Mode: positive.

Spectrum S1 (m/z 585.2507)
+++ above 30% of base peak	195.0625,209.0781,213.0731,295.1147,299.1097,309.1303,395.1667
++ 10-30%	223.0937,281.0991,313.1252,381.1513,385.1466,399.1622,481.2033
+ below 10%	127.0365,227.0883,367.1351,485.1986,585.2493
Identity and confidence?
Likely formula C26H42O13 ([M+Na]+, ion C26H42NaO13+). Likely class: Carboxylic acids and derivatives. Observed at 990 s.
Peaks:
- 195.0625 C8H12NaO4+
- 209.0781 C9H14NaO4+
- 213.0731 C8H14NaO5+
- 223.0937 C10H16NaO4+
- 227.0883 C9H16NaO5+
- 281.0991 C12H18NaO6+
- 295.1147 C13H20NaO6+
- 299.1097 C12H20NaO7+
- 309.1303 C14H22NaO6+
- 313.1252 C13H22NaO7+
- 381.1513 C17H26NaO8+
- 385.1466 C16H26NaO9+
- 395.1667 C18H28NaO8+
- 399.1622 C17H28NaO9+
- 481.2033 C22H34NaO10+
- 485.1986 C21H34NaO11+
- 585.2493 C26H42NaO13+ precursor

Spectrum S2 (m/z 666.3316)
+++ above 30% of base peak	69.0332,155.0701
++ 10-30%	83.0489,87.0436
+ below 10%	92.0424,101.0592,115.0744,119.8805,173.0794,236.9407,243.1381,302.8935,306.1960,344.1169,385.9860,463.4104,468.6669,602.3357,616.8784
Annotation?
Likely formula C30H48O15 ([M+NH4]+, ion C30H52NO15+). Observed at 1056 s.
Peaks:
- 69.0332 C4H5O+
- 83.0489 C5H7O+
- 87.0436 C4H7O2+
- 101.0592 C5H9O2+
- 155.0701 C8H11O3+
- 173.0794 C8H13O4+

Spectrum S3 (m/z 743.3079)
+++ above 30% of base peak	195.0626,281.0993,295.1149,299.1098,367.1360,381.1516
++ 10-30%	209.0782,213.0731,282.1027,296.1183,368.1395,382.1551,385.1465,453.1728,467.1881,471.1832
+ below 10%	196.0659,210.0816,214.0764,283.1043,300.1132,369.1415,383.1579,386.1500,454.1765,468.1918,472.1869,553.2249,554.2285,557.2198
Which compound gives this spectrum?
Likely formula C33H52O17 ([M+Na]+, ion C33H52NaO17+). Likely class: Carboxylic acids and derivatives. Observed at 1063 s.
Structure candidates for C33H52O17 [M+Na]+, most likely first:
- COC(=O)CC(C)OC(=O)CC(C)OC(=O)CC(C)OC(=O)CC(C)OC(=O)CC(C)OC(=O)CC(C)OC(=O)CC(C)OC(=O)CC(C)O (in silico), p=16%
- other, p=84%
Peaks:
- 195.0626 C8H12NaO4+
- 209.0782 C9H14NaO4+
- 213.0731 C8H14NaO5+
- 281.0993 C12H18NaO6+
- 295.1149 C13H20NaO6+
- 299.1098 C12H20NaO7+
- 367.1360 C16H24NaO8+
- 381.1516 C17H26NaO8+
- 385.1465 C16H26NaO9+
- 453.1728 C20H30NaO10+
- 467.1881 C21H32NaO10+
- 471.1832 C20H32NaO11+

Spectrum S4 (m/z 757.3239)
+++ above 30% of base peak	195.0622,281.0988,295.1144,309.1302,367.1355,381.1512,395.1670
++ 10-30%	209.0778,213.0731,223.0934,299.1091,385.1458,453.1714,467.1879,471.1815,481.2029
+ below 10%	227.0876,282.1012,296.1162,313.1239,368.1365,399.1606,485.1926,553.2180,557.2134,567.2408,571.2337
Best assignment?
Likely formula C34H54O17 ([M+Na]+, ion C34H54NaO17+). Observed at 1093 s.
Peaks:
- 195.0622 C8H12NaO4+
- 209.0778 C9H14NaO4+
- 213.0731 C8H14NaO5+
- 223.0934 C10H16NaO4+
- 227.0876 C9H16NaO5+
- 281.0988 C12H18NaO6+
- 295.1144 C13H20NaO6+
- 299.1091 C12H20NaO7+
- 309.1302 C14H22NaO6+
- 313.1239 C13H22NaO7+
- 367.1355 C16H24NaO8+
- 381.1512 C17H26NaO8+
- 385.1458 C16H26NaO9+
- 395.1670 C18H28NaO8+
- 399.1606 C17H28NaO9+
- 453.1714 C20H30NaO10+
- 467.1879 C21H32NaO10+
- 471.1815 C20H32NaO11+
- 481.2029 C22H34NaO10+

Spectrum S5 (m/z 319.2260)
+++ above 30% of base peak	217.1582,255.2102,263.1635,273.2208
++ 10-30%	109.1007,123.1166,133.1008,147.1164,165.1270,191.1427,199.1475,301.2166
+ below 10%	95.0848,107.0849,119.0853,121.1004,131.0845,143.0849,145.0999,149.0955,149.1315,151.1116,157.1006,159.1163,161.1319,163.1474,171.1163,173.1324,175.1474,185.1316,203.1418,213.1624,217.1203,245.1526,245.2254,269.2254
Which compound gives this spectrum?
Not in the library, but it fragments like 7-oxo-13-epi-pimara-8,15-dien-18-oic acid (C=CC1(C)CCC2=C(C1)C(=O)CC1C(C)(C(=O)O)CCCC21C) offset by +2.0157 = +H2. So [M+H]+ of C20H30O3. Treat the relationship as a lead only. Observed at 1135 s.
Peaks:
- 95.0848 C7H11+
- 107.0849 C8H11+
- 109.1007 C8H13+
- 123.1166 C9H15+
- 145.0999 C11H13+
- 147.1164 C11H15+
- 149.0955 C10H13O+
- 149.1315 C11H17+
- 151.1116 C10H15O+
- 159.1163 C12H15+
- 161.1319 C12H17+
- 163.1474 C12H19+
- 165.1270 C11H17O+
- 171.1163 C13H15+
- 173.1324 C13H17+
- 175.1474 C13H19+
- 191.1427 C13H19O+
- 199.1475 C15H19+
- 203.1418 C14H19O+
- 213.1624 C16H21+
- 217.1582 C15H21O+
- 245.1526 C16H21O2+
- 245.2254 C18H29+
- 255.2102 C19H27+
- 263.1635 C16H23O3+
- 273.2208 C19H29O+

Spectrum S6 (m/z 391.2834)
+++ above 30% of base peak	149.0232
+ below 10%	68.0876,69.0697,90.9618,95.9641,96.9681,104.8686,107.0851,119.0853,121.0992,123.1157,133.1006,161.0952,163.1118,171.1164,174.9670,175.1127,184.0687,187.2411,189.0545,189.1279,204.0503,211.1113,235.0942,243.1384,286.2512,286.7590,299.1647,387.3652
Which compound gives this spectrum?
Likely formula C24H38O4 ([M+H]+, ion C24H39O4+). Observed at 982 s.
Peaks:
- 69.0697 C5H9+
- 107.0851 C8H11+
- 119.0853 C9H11+
- 123.1157 C9H15+
- 149.0232 C8H5O3+
- 161.0952 C11H13O+
- 163.1118 C11H15O+
- 171.1164 C13H15+
- 189.0545 C11H9O3+

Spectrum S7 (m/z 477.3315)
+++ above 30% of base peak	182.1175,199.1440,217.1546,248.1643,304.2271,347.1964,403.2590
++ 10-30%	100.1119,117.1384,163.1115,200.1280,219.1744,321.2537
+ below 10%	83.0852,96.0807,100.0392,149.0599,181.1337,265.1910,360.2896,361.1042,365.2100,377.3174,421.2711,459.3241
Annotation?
Likely formula C27H44N2O5 ([M+H]+, ion C27H45N2O5+). Observed at 960 s.
Structure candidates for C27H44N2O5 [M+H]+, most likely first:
- CC(C)(C)c1cc(CCC(=O)NCCCCCCNC(=O)CCC(=O)O)cc(C(C)(C)C)c1O (in silico), p=21%
- other, p=79%
Peaks:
- 100.0392 C4H6NO2+
- 100.1119 C6H14N+
- 117.1384 C6H17N2+
- 149.0599 C9H9O2+
- 163.1115 C11H15O+
- 182.1175 C10H16NO2+
- 199.1440 C10H19N2O2+
- 200.1280 C10H18NO3+
- 217.1546 C10H21N2O3+
- 219.1744 C15H23O+
- 248.1643 C15H22NO2+
- 265.1910 C15H25N2O2+
- 304.2271 C19H30NO2+
- 321.2537 C19H33N2O2+
- 347.1964 C19H27N2O4+
- 403.2590 C23H35N2O4+

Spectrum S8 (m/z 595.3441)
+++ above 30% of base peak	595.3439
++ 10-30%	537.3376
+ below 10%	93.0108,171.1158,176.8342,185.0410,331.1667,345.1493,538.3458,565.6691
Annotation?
Likely formula C30H52O10 ([M+Na]+, ion C30H52NaO10+). Observed at 1129 s.
Structure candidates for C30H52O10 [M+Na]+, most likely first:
- CCCCCCCCc1ccc(OCCOCCOCCOCCOCCOCCOCCOCC(=O)O)cc1, p=34%
- CC(C)(C)CC(C)(C)c1ccc(OCCOCCOCCOCCOCCOCCOCCOCC(=O)O)cc1 (in silico), p=10%
- other, p=56%
Peaks:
- 171.1158 C13H15+
- 185.0410 C6H10NaO5+
- 537.3376 C28H50NaO8+
- 595.3439 C30H52NaO10+ precursor

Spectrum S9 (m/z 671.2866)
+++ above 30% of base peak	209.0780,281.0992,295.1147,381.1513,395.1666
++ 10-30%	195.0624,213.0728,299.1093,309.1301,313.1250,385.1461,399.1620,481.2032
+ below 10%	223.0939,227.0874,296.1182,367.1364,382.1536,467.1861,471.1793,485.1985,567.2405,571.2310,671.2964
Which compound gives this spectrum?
Likely formula C30H48O15 ([M+Na]+, ion C30H48NaO15+). Observed at 1054 s.
Peaks:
- 195.0624 C8H12NaO4+
- 209.0780 C9H14NaO4+
- 213.0728 C8H14NaO5+
- 223.0939 C10H16NaO4+
- 281.0992 C12H18NaO6+
- 295.1147 C13H20NaO6+
- 299.1093 C12H20NaO7+
- 309.1301 C14H22NaO6+
- 313.1250 C13H22NaO7+
- 381.1513 C17H26NaO8+
- 385.1461 C16H26NaO9+
- 395.1666 C18H28NaO8+
- 399.1620 C17H28NaO9+
- 467.1861 C21H32NaO10+
- 481.2032 C22H34NaO10+
- 485.1985 C21H34NaO11+

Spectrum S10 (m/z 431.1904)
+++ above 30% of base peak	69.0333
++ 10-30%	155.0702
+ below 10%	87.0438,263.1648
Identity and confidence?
The ion is C20H31O10+. Observed at 967 s.
Peaks:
- 69.0333 C4H5O+
- 87.0438 C4H7O2+
- 155.0702 C8H11O3+

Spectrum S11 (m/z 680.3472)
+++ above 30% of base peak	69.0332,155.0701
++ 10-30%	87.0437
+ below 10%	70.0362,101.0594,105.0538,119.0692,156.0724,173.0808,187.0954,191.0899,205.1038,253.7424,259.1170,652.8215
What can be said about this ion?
Likely formula C31H50O15 ([M+NH4]+, ion C31H54NO15+). Likely class: Carboxylic acids and derivatives. Observed at 1010 s.
Structure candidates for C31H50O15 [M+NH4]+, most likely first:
- CCOC(=O)CC(C)OC(=O)CC(C)OC(=O)CC(C)OC(=O)CC(C)OC(=O)CC(C)OC(=O)CC(C)OC(=O)CC(C)OC (in silico), p=13%
- CC(O)CC(=O)OC(C)CC(=O)OC(C)CC(=O)OC(C)CC(=O)OC(C)CC(=O)OC(C)CC(=O)OC(C)CC(=O)OC(C)C (in silico), p=10%
- other, p=77%
Peaks:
- 69.0332 C4H5O+
- 87.0437 C4H7O2+
- 101.0594 C5H9O2+
- 155.0701 C8H11O3+
- 173.0808 C8H13O4+

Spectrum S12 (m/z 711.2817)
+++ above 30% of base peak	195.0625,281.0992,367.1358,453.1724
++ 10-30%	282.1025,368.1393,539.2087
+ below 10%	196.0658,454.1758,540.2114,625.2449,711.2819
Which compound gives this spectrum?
The ion is C32H48NaO16+. Observed at 1118 s.
Peaks:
- 195.0625 C8H12NaO4+
- 281.0992 C12H18NaO6+
- 367.1358 C16H24NaO8+
- 453.1724 C20H30NaO10+
- 539.2087 C24H36NaO12+
- 711.2819 C32H48NaO16+ precursor

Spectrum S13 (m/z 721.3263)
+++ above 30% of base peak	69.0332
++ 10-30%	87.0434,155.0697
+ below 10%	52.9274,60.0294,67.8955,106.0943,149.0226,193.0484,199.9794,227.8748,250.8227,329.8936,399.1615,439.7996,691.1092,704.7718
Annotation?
Likely formula C33H52O17 ([M+H]+, ion C33H53O17+). This ion alone may not settle the call. Observed at 1066 s.
Peaks:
- 69.0332 C4H5O+
- 87.0434 C4H7O2+
- 149.0226 C8H5O3+
- 155.0697 C8H11O3+
- 193.0484 C10H9O4+

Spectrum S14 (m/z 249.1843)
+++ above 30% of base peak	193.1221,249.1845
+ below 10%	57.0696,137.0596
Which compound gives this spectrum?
The ion is C16H25O2+. Observed at 1112 s.
Peaks:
- 137.0596 C8H9O2+
- 193.1221 C12H17O2+
- 249.1845 C16H25O2+ precursor

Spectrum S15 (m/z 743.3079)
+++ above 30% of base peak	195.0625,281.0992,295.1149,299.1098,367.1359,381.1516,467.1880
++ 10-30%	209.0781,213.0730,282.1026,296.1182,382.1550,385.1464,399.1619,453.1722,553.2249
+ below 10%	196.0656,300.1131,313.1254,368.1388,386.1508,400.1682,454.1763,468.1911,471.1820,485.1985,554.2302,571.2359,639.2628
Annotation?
Likely formula C33H52O17 ([M+Na]+, ion C33H52NaO17+). Observed at 1002 s.
Structure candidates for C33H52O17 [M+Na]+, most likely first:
- COC(=O)CC(C)OC(=O)CC(C)OC(=O)CC(C)OC(=O)CC(C)OC(=O)CC(C)OC(=O)CC(C)OC(=O)CC(C)OC(=O)CC(C)O (in silico), p=16%
- other, p=84%
Peaks:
- 195.0625 C8H12NaO4+
- 209.0781 C9H14NaO4+
- 213.0730 C8H14NaO5+
- 281.0992 C12H18NaO6+
- 295.1149 C13H20NaO6+
- 299.1098 C12H20NaO7+
- 313.1254 C13H22NaO7+
- 367.1359 C16H24NaO8+
- 381.1516 C17H26NaO8+
- 385.1464 C16H26NaO9+
- 399.1619 C17H28NaO9+
- 453.1722 C20H30NaO10+
- 467.1880 C21H32NaO10+
- 471.1820 C20H32NaO11+
- 485.1985 C21H34NaO11+

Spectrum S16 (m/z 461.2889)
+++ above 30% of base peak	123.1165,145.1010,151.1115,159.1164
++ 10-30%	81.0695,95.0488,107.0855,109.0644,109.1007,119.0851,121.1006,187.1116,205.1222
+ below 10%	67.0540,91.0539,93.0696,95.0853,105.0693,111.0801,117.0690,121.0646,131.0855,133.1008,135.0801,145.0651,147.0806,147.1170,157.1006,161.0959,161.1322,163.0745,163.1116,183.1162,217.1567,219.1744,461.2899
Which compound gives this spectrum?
The ion is C27H41O6+. Observed at 1105 s.
Peaks:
- 67.0540 C5H7+
- 81.0695 C6H9+
- 91.0539 C7H7+
- 93.0696 C7H9+
- 95.0488 C6H7O+
- 95.0853 C7H11+
- 105.0693 C8H9+
- 107.0855 C8H11+
- 109.0644 C7H9O+
- 109.1007 C8H13+
- 111.0801 C7H11O+
- 117.0690 C9H9+
- 119.0851 C9H11+
- 121.0646 C8H9O+
- 121.1006 C9H13+
- 123.1165 C9H15+
- 131.0855 C10H11+
- 133.1008 C10H13+
- 135.0801 C9H11O+
- 145.0651 C10H9O+
- 145.1010 C11H13+
- 147.0806 C10H11O+
- 147.1170 C11H15+
- 151.1115 C10H15O+
- 157.1006 C12H13+
- 159.1164 C12H15+
- 161.0959 C11H13O+
- 161.1322 C12H17+
- 163.0745 C10H11O2+
- 163.1116 C11H15O+
- 183.1162 C14H15+
- 187.1116 C13H15O+
- 205.1222 C13H17O2+
- 219.1744 C15H23O+
- 461.2899 C27H41O6+ precursor

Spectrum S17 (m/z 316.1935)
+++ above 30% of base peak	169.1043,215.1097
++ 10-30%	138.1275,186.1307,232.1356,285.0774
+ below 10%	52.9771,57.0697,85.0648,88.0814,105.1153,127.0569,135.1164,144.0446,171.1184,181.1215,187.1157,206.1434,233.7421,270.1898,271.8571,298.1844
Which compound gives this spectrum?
Likely formula C16H29NO3S ([M+H]+, ion C16H30NO3S+). Observed at 1037 s.
Peaks:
- 57.0697 C4H9+
- 127.0569 C7H11S+
- 135.1164 C10H15+
- 138.1275 C9H16N+
- 169.1043 C10H17S+
- 186.1307 C10H20NS+
- 215.1097 C11H19O2S+
- 232.1356 C11H22NO2S+

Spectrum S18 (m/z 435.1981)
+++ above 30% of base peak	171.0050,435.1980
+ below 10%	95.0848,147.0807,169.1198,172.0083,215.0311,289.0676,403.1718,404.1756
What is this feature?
Likely formula C21H32O8 ([M+Na]+, ion C21H32NaO8+). Likely class: Benzene and substituted derivatives. Observed at 1051 s.
Peaks:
- 169.1198 C8H18NaO2+
- 215.0311 C10H8NaO4+
- 289.0676 C13H14NaO6+
- 403.1718 C20H28NaO7+
- 435.1980 C21H32NaO8+ precursor

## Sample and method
Source given for the study: environmental samples
Instrument: Q Exactive
Preparation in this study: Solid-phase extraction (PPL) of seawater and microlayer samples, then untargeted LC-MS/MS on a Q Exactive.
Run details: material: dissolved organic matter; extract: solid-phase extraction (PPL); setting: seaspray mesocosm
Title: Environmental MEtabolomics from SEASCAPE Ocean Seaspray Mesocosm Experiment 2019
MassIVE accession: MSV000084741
